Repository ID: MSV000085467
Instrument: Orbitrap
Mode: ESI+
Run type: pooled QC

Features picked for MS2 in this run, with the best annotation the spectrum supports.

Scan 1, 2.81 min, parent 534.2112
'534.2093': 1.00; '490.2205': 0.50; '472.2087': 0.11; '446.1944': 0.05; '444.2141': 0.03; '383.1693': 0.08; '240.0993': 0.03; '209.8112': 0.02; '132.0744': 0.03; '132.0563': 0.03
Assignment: Ion C28H33NNaO8+, likely [M+Na]+ of C28H33NO8; structure open.
Ranked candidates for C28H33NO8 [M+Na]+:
Scoparasin C, CC1CC=CC2C3OC3(C)C(C)C3C(Cc4ccc(O)cc4)NC(=O)C23OC(=O)OC=CC(C)(O)C1=O, p=19%
not listed, p=81%
Annotated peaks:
534.2093 = precursor
490.2205 = C27H33NNaO6+ (loss of CO2)
472.2087 = C27H31NNaO5+ (loss of CH2O3)
444.2141 = C26H31NNaO4+ (loss of C2H2O4)
240.0993 = C13H15NNaO2+

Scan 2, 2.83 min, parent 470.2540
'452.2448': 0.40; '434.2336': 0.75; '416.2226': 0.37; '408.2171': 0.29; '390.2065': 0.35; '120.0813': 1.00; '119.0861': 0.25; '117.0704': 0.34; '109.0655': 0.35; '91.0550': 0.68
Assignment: The ion is C27H36NO6+.
Annotated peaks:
452.2448 = C27H34NO5+ (loss of H2O)
434.2336 = C27H32NO4+ (loss of 2 H2O)
416.2226 = C27H30NO3+ (loss of 3 H2O)
408.2171 = C25H30NO4+ (loss of C2H6O2)
390.2065 = C25H28NO3+ (loss of C2H8O3)
120.0813 = C8H10N+
119.0861 = C9H11+
117.0704 = C9H9+
109.0655 = C7H9O+
91.0550 = C7H7+

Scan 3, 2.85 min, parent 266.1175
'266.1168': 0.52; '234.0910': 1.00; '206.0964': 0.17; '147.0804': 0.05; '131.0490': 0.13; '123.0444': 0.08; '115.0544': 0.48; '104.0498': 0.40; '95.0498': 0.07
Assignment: The ion is C17H16NO2+.
Annotated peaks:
266.1168 = precursor
234.0910 = C16H12NO+ (loss of CH4O)
206.0964 = C15H12N+ (loss of C2H4O2)
147.0804 = C10H11O+
131.0490 = C9H7O+
123.0444 = C7H7O2+
115.0544 = C9H7+
104.0498 = C7H6N+
95.0498 = C6H7O+

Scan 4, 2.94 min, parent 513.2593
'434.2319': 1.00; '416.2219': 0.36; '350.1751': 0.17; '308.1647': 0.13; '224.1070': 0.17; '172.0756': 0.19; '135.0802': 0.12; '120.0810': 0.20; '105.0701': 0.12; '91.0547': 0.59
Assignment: Ion C28H37N2O7+, likely [M+NH4]+ of C28H33NO7; structure open.
Ranked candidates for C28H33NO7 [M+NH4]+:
CC1=C(C)C2C(Cc3ccccc3)NC(=O)C23OC(=O)OC=CC(C)(O)C(=O)C(C)CC=CC3C1O, p=8%
Cytochalasine, CC1CC=CC2C3OC3(C)C(C)C3C(Cc4ccccc4)NC(=O)C23OC(=O)OC=CC(C)(O)C1=O, p=7%
not listed, p=85%
Annotated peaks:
434.2319 = C27H32NO4+ (loss of CH5NO3)
416.2219 = C27H30NO3+ (loss of CH7NO4)
350.1751 = C22H24NO3+
308.1647 = C20H22NO2+
224.1070 = C15H14NO+
172.0756 = C11H10NO+
135.0802 = C9H11O+
120.0810 = C8H10N+
105.0701 = C8H9+
91.0547 = C7H7+

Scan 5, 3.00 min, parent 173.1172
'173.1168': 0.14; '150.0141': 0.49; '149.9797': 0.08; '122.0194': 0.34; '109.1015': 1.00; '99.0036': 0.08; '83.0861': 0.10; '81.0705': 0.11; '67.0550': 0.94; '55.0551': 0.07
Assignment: Ion C9H17O3+, likely [M+H]+ of C9H16O3; structure open.
Ranked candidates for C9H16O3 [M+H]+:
FA 9:1+1O, O=CCCCCCCCC(=O)O, p=11%
not listed, p=89%
Annotated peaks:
173.1168 = precursor
109.1015 = C8H13+ (loss of CH2O2 + H2O)
83.0861 = C6H11+ (loss of C3H6O3)
81.0705 = C6H9+ (loss of C3H8O3)
67.0550 = C5H7+
55.0551 = C4H7+

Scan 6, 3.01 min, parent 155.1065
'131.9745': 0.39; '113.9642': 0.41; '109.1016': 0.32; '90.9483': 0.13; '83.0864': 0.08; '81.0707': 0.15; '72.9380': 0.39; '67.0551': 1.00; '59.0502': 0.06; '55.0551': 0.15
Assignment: The ion is C9H15O2+. Another ion of the same compound would help confirm this.
Annotated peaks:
109.1016 = C8H13+ (loss of CH2O2)
83.0864 = C6H11+ (loss of C3H4O2)
81.0707 = C6H9+ (loss of C3H6O2)
67.0551 = C5H7+ (loss of C4H8O2)
55.0551 = C4H7+

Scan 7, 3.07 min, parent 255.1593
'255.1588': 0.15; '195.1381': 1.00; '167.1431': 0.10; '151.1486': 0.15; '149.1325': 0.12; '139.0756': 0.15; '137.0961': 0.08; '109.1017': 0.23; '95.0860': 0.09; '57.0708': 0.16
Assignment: Ion C14H23O4+, likely [M+H]+ of C14H22O4; structure open.
Annotated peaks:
255.1588 = precursor
195.1381 = C12H19O2+ (loss of C2H4O2)
167.1431 = C11H19O+ (loss of C3H4O3)
151.1486 = C11H19+
149.1325 = C11H17+
139.0756 = C8H11O2+
137.0961 = C9H13O+
109.1017 = C8H13+
95.0860 = C7H11+
57.0708 = C4H9+

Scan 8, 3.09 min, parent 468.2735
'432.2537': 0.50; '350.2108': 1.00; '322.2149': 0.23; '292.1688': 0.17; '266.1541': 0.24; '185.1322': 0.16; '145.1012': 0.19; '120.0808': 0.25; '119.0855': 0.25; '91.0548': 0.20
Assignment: The ion is C28H38NO5+.
Annotated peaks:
432.2537 = C28H34NO3+ (loss of 2 H2O)
350.2108 = C23H28NO2+
322.2149 = C19H30O4+•
292.1688 = C20H22NO+
266.1541 = C18H20NO+
185.1322 = C14H17+
145.1012 = C11H13+
120.0808 = C8H10N+
119.0855 = C9H11+
91.0548 = C7H7+
